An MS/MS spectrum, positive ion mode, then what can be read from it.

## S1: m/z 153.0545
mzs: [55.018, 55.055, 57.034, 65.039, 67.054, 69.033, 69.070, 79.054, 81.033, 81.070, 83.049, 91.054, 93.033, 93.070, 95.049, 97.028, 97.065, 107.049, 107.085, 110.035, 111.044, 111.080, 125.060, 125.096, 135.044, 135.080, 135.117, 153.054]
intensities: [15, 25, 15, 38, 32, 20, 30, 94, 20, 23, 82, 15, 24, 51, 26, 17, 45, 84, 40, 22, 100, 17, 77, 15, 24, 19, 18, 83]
ann: ["C3H3O+ (loss of C5H6O2)", "C4H7+ (loss of C4H2O3)", "C3H5O+ (loss of C5H4O2)", "C5H5+ (loss of C3H4O3)", "C5H7+ (loss of C3H2O3)", "C4H5O+ (loss of C4H4O2)", "C5H9+ (loss of C3O3)", "C6H7+ (loss of C2H2O3)", "C5H5O+ (loss of C3H4O2)", "C6H9+ (loss of C2O3)", "C5H7O+ (loss of C3H2O2)", "C7H7+ (loss of CH2O3)", "C6H5O+ (loss of C2H4O2)", null, "C6H7O+ (loss of C2H2O2)", "C5H5O2+ (loss of C3H4O)", "C6H9O+ (loss of C2O2)", "C7H7O+ (loss of CH2O2)", null, "C6H6O2+•", "C6H7O2+ (loss of C2H2O)", null, "C7H9O2+ (loss of CO)", null, "C8H7O2+ (loss of H2O)", null, null, "C8H9O3+ precursor"]
Result: Composition C8H9O3+; not identified further. Observed at 0.1 min.

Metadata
Organism: Mus musculus
Acquired on: Q Exactive
Method: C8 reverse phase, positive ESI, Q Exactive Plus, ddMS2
Material: stomach tissue
Title: Mice GIMap Stomach Positive
